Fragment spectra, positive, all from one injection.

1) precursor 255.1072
73.0287 (28)(C3H5O2+) 75.0443 (30)(C3H7O2+) 85.0285 (100)(C4H5O2+) 91.0390 (95)(C3H7O3+) 93.0547 (62)(C3H9O3+) 97.0285 (45)(C5H5O2+) 127.0390 (30)(C6H7O3+) 138.0550 (16) 145.0495 (35)(C6H9O4+) 163.0600 (23)(C6H11O5+ loss of C3H8O3)
Interpretation: Composition C9H19O8+; not identified further. RT = 1.2 min

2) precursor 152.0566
92.0576 (1) 108.0807 (3) 109.0510 (1)(C4H5N4+ loss of HNCO) 110.0349 (7)(C4H4N3O+ loss of CH2N2) 120.0526 (1) 128.0453 (4) 134.0461 (1)(C5H4N5+ loss of H2O) 134.0600 (1) 135.0301 (10)(C5H3N4O+ loss of NH3) 152.0568 (100)(C5H6N5O+ (precursor))
Interpretation: Composition C5H6N5O+; not identified further. Likely class: Imidazopyrimidines. RT = 1.2 min

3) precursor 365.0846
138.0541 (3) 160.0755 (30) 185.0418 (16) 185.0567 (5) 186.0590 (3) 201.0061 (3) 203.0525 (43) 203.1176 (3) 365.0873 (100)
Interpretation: Unknown. RT = 1.9 min

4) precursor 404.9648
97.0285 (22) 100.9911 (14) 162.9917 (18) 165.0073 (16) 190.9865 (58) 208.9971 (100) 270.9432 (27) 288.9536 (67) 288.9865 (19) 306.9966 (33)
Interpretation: No annotation. RT = 2.5 min

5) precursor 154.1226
83.0493 (100)(C5H7O+ loss of C4H9N) 87.0441 (5) 108.0443 (6) 108.0808 (11)(C7H10N+ loss of C2H6O) 112.0758 (10)(C6H10NO+ loss of C3H6) 120.0074 (5) 126.0549 (7) 126.0910 (5)(C7H12NO+ loss of C2H4) 136.0758 (19) 154.1227 (60)(C9H16NO+ (precursor))
Interpretation: Composition C9H16NO+; not identified further. RT = 3.5 min

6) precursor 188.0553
81.0337 (4) 84.0446 (10) 87.0076 (4) 98.0599 (4) 102.0550 (9) 114.0550 (35)(C5H8NO2+ loss of C2H2O3) 142.0499 (100)(C6H8NO3+ loss of CH2O2) 142.0862 (4) 170.0449 (23)(C7H8NO4+ loss of H2O) 170.0812 (3)
Interpretation: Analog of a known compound (O=C(O)CCCC(C(=O)O)N1CC(O)CC1C(=O)O); mass difference -88.0524, -C4H8O2. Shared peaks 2, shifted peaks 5. Ion C7H10NO5+, neutral C7H9NO5. The formula is firmer than the structure. RT = 4.4 min

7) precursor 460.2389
73.0650 (51)(C4H9O+) 85.0285 (100)(C4H5O2+) 91.0390 (4) 97.0285 (25)(C5H5O2+) 109.0284 (11)(C6H5O2+) 127.0390 (37)(C6H7O3+) 145.0497 (78)(C6H9O4+) 163.0601 (13)(C6H11O5+) 253.1281 (38)(C10H21O7+) 447.3474 (7)
Interpretation: Ion C18H38NO12+, likely [M+NH4]+ of C18H34O12; structure open. RT = 5.0 min

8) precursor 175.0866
70.0654 (4) 118.0651 (63)(C8H8N+ loss of C2H3NO) 129.0186 (3) 130.0652 (61)(C9H8N+ loss of CH3NO) 156.0683 (4) 157.0761 (100)(C10H9N2+ loss of H2O) 158.0601 (25)(C10H8NO+ loss of NH3) 175.0875 (8)(C10H11N2O+ (precursor))
Interpretation: Ion C10H11N2O+, likely [M+H]+ of C10H10N2O; structure open. RT = 5.2 min.
Ranked candidates for C10H10N2O [M+H]+: 0.33 2-amino-1-(1H-indol-3-yl)ethanone, NCC(=O)c1c[nH]c2ccccc12; 0.67 something else

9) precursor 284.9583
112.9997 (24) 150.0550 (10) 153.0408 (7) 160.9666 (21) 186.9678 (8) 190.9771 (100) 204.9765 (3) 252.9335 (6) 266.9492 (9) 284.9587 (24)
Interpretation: No confident match or formula. RT = 5.3 min

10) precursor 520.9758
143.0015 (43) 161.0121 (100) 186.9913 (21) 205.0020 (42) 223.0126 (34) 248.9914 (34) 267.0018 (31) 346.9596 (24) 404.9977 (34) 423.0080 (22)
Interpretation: Not annotated. RT = 5.5 min

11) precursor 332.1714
70.0654 (37)(C4H8N+) 84.0809 (28)(C5H10N+) 100.0757 (19)(C5H10NO+) 114.1026 (14)(C5H12N3+) 128.0706 (57)(C6H10NO2+) 130.0652 (15)(C9H8N+) 130.0974 (17)(C5H12N3O+) 158.0924 (13)(C6H12N3O2+) 273.1231 (11)(C15H17N2O3+ loss of CH5N3) 332.1714 (100)(C16H22N5O3+ (precursor))
Interpretation: Tentative composition C16H22N5O3+. Likely class: Carboxylic acids and derivatives. RT = 7.3 min

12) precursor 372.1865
70.0654 (31) 73.0286 (56)(C3H5O2+) 85.0285 (100)(C4H5O2+) 86.0964 (17) 97.0284 (70)(C5H5O2+) 115.0390 (27)(C5H7O3+) 127.0389 (44)(C6H7O3+) 133.0494 (26)(C5H9O4+) 136.0619 (16) 145.0495 (58)(C6H9O4+)
Interpretation: Composition C14H30NO10+; not identified further. Likely class: Organooxygen compounds. RT = 7.4 min

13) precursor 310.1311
76.0217 (23)(C2H6NS+) 84.0809 (42)(C5H10N+) 105.0006 (100)(C3H5O2S+) 113.0597 (74)(C6H9O2+) 117.0910 (48)(C6H13O2+) 130.0322 (40)(C5H8NOS+) 176.0374 (60)(C6H10NO3S+) 177.0216 (77)(C6H9O4S+) 292.1905 (46) 310.1319 (79)(C12H24NO6S+ (precursor))
Interpretation: Level 4: C12H23NO6S | [M+H]+. RT = 7.8 min

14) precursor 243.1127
70.0654 (11)(C4H8N+) 84.0808 (5)(C5H10N+) 98.0600 (100)(C5H8NO+) 126.0549 (30)(C6H8NO2+) 130.0649 (2) 136.0618 (8) 243.1122 (9)(C14H15N2O2+ (precursor))
Interpretation: Composition C14H15N2O2+; not identified further. RT = 7.8 min

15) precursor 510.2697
82.0652 (2) 84.0809 (100)(C5H10N+) 144.1019 (6)(C7H14NO2+) 165.0910 (3) 288.1436 (14)(C13H22NO6+) 510.2698 (22)(C26H40NO9+ (precursor))
Interpretation: Tentative composition C26H40NO9+. This ion alone may not settle the call. RT = 7.9 min

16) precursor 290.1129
118.0651 (21)(C8H8N+) 130.0650 (16)(C9H8N+) 144.0444 (29)(C9H6NO+) 145.0607 (73)(C5H9N2O3+) 157.0761 (20)(C10H9N2+) 174.0550 (100)(C10H8NO2+) 175.0866 (22)(C10H11N2O+) 183.0917 (34)(C12H11N2+) 227.0814 (35)(C13H11N2O2+ loss of CH5NO2) 290.1130 (24)(C14H16N3O4+ (precursor))
Interpretation: Ion C14H16N3O4+, likely [M+H]+ of C14H15N3O4; structure open. Likely class: Carboxylic acids and derivatives. RT = 8.0 min

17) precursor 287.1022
84.0445 (29)(C4H6NO+) 96.0442 (3) 114.0549 (62)(C5H8NO2+) 130.0650 (5)(C9H8N+) 142.0499 (100)(C6H8NO3+) 170.0448 (13)(C7H8NO4+) 213.1017 (2) 287.1017 (5)(C15H15N2O4+ (precursor))
Interpretation: Tentative composition C15H15N2O4+. RT = 8.0 min

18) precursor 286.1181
83.0604 (8)(C4H7N2+) 84.0809 (4)(C5H10N+) 95.0603 (37)(C5H7N2+) 130.0652 (5)(C9H8N+) 141.0658 (34)(C6H9N2O2+) 144.0444 (22)(C9H6NO+) 159.0765 (19)(C6H11N2O3+) 169.0608 (29)(C7H9N2O3+) 196.0866 (4)(C12H10N3+ loss of C3H6O3) 286.1182 (100)(C15H16N3O3+ (precursor))
Interpretation: Tentative composition C15H16N3O3+. RT = 8.0 min

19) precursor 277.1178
86.0601 (91)(C4H8NO+) 88.0393 (21)(C3H6NO2+) 130.0651 (36)(C9H8N+) 132.0654 (100)(C5H10NO3+) 169.0760 (55)(C11H9N2+) 174.0914 (18)(C11H12NO+) 213.1022 (17)(C13H13N2O+ loss of CH2O2 + H2O) 231.1128 (19)(C13H15N2O2+ loss of CH2O2) 259.1073 (27)(C14H15N2O3+ loss of H2O) 277.1177 (27)(C14H17N2O4+ (precursor))
Interpretation: Ion C14H17N2O4+, likely [M+H]+ of C14H16N2O4; structure open. Likely class: Carboxylic acids and derivatives. RT = 8.1 min

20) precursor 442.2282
73.0286 (60)(C3H5O2+) 85.0285 (67)(C4H5O2+) 95.0855 (30)(C7H11+) 97.0284 (61)(C5H5O2+) 113.0960 (16)(C7H13O+) 115.0390 (34)(C5H7O3+) 127.0389 (30)(C6H7O3+) 131.1066 (100)(C7H15O2+) 133.0495 (26)(C5H9O4+) 145.0496 (38)(C6H9O4+)
Interpretation: Composition C18H36NO11+; not identified further. Likely class: Fatty Acyls. RT = 8.3 min

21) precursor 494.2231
85.0285 (100)(C4H5O2+) 95.0491 (74)(C6H7O+) 97.0284 (27)(C5H5O2+) 107.0491 (26)(C7H7O+) 109.0284 (10)(C6H5O2+) 127.0389 (32)(C6H7O3+) 135.0803 (91)(C9H11O+) 145.0495 (44)(C6H9O4+) 153.0910 (49)(C9H13O2+) 163.0602 (9)(C6H11O5+)
Interpretation: Level 3: related to the [M+NH4]+ ion of jasminoside R, CC1=C(C(=O)OC2OC(COC3OC(CO)C(O)C(O)C3O)C(O)C(O)C2O)C(C)(C)CC=C1, with -CH2 (-14.0157 Da). (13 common, 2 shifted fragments) Formula C21H32O12, [M+NH4]+. Treat the relationship as a lead only. RT = 8.4 min

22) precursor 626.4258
85.0285 (17)(C4H5O2+) 147.1169 (25)(C11H15+) 161.1327 (53)(C12H17+) 174.1492 (14)(C9H20NO2+) 255.2107 (100)(C19H27+) 273.2209 (19)(C19H29O+) 303.0496 (37) 435.2743 (63)(C25H39O6+) 594.4002 (52)(C33H56NO8+ loss of CH4O) 626.4286 (24)(C34H60NO9+ (precursor))
Interpretation: Ion C34H60NO9+, likely [M+H]+ of C34H59NO9; structure open. Likely class: Steroids and steroid derivatives. RT = 8.4 min

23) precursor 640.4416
85.0285 (19)(C4H5O2+) 147.1168 (26)(C11H15+) 159.1169 (15)(C12H15+) 161.1325 (54)(C12H17+) 255.2105 (100)(C19H27+) 273.2209 (17)(C19H29O+) 317.0652 (43) 435.2740 (57)(C25H39O6+) 594.4004 (42)(C33H56NO8+ loss of C2H6O) 640.4429 (16)(C35H62NO9+ (precursor))
Interpretation: Tentative composition C35H62NO9+. RT = 8.5 min

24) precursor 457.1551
73.0287 (55)(C3H5O2+) 84.0445 (89) 85.0285 (100)(C4H5O2+) 97.0284 (61)(C5H5O2+) 115.0390 (43)(C5H7O3+) 127.0390 (34)(C6H7O3+) 130.0499 (74) 145.0496 (42)(C6H9O4+) 147.0764 (44) 275.2000 (33)
Interpretation: Composition C17H29O14+; not identified further. Likely class: Organooxygen compounds. RT = 8.5 min

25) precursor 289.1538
98.0964 (76)(C6H12N+) 116.1070 (24)(C6H14NO+) 130.0651 (55)(C9H8N+) 144.1019 (68)(C7H14NO2+) 169.0762 (13)(C11H9N2+) 186.1277 (100)(C13H16N+) 225.1388 (15)(C15H17N2+ loss of CH2O2 + H2O) 243.1491 (96)(C15H19N2O+ loss of CH2O2) 271.1438 (40)(C16H19N2O2+ loss of H2O) 289.1539 (26)(C16H21N2O3+ (precursor))
Interpretation: Ion C16H21N2O3+, likely [M+H]+ of C16H20N2O3; structure open. RT = 8.6 min.
Ranked candidates for C16H20N2O3 [M+H]+: 0.15 CCC(C)C(NCC(=O)c1c[nH]c2ccccc12)C(=O)O (in silico); 0.85 something else

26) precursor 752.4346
105.0699 (5)(C8H9+) 145.0284 (30)(C9H5O2+) 145.1011 (5)(C11H13+) 147.1168 (6)(C11H15+) 159.1167 (7)(C12H15+) 161.1325 (11)(C12H17+) 177.0546 (100)(C10H9O3+) 255.2106 (13)(C19H27+) 339.1083 (4)(C16H19O8+) 752.4363 (68)(C43H62NO10+ (precursor))
Interpretation: Composition C43H62NO10+; not identified further. Likely class: Steroids and steroid derivatives. RT = 8.7 min

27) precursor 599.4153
81.0701 (71)(C6H9+) 95.0855 (26)(C7H11+) 99.0805 (98)(C6H11O+) 109.1012 (82)(C8H13+) 161.1325 (53)(C12H17+) 215.1799 (25)(C16H23+) 255.2108 (30)(C19H27+) 273.2209 (100)(C19H29O+) 383.3309 (44) 401.3415 (97)(C27H45O2+)
Interpretation: Ion C33H59O9+, likely [M+H]+ of C33H58O9; structure open. Likely class: Steroids and steroid derivatives. RT = 8.8 min.
Ranked candidates for C33H58O9 [M+H]+: 0.12 CC(CCC(O)C(C)C1C(O)CC2C3CCC4CC(O)CCC4(C)C3CCC21C)COC1OC(CO)C(O)C(O)C1O (in silico); 0.88 something else

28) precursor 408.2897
93.0699 (6)(C7H9+) 107.0855 (5)(C8H11+) 121.0647 (9)(C8H9O+) 133.1010 (3)(C10H13+) 142.1227 (4)(C8H16NO+) 147.0804 (8)(C10H11O+) 171.0804 (10)(C12H11O+) 173.0962 (11)(C12H13O+) 267.1742 (18)(C19H23O+) 408.2897 (100)(C27H38NO2+ (precursor))
Interpretation: Composition C27H38NO2+; not identified further. RT = 8.9 min

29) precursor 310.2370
79.0544 (21)(C6H7+) 81.0701 (23)(C6H9+) 93.0699 (16)(C7H9+) 95.0492 (19)(C6H7O+) 95.0855 (15)(C7H11+) 107.0855 (16)(C8H11+) 119.0856 (14)(C9H11+) 275.2004 (22)(C18H27O2+ loss of H2O + NH3) 292.2265 (19)(C18H30NO2+ loss of H2O) 310.2370 (100)(C18H32NO3+ (precursor))
Interpretation: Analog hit: FA 18:2;O3 | [M+H-H2O]+ | delta -0.9840 | +HN -O. 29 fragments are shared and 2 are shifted. That gives C18H32NO3+. The scaffold is a hypothesis. RT = 8.9 min

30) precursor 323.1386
91.0542 (10)(C7H7+) 119.0491 (15)(C8H7O+) 130.0650 (6)(C9H8N+) 132.0808 (41)(C9H10N+) 147.0440 (100)(C9H7O2+) 177.0546 (12)(C10H9O3+) 178.0863 (13)(C10H12NO2+) 220.1123 (34)(C16H14N+) 277.1328 (10)(C18H17N2O+ loss of CH2O2) 305.1279 (8)(C19H17N2O2+ loss of H2O)
Interpretation: Ion C19H19N2O3+, likely [M+H]+ of C19H18N2O3; structure open. RT = 9.0 min.
Ranked candidates for C19H18N2O3 [M+H]+: 0.28 N-(p-Coumaroyl) serotonin, O=C(C=Cc1ccc(O)cc1)NCCc1c[nH]c2ccc(O)cc12; 0.03 Indole-3-acetyl-L-phenylalanine, O=C(Cc1c[nH]c2ccccc12)NC(Cc1ccccc1)C(=O)O; 0.69 something else

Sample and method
Source: Solanum lycopersicum
Acquired on: Q Exactive
Study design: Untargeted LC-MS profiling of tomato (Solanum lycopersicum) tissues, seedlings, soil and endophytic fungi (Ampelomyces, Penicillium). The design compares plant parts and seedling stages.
Preparation in this study: Extraction with methanol-water (1:1), amitriptyline internal standard, Scherzo column, Q Exactive, positive electrospray ionization.
Extract: methanol-water (1:1)
Material: Seedling
Time: 48h
Method: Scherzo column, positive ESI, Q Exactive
Title: Tomato Endophyte Positive Mode
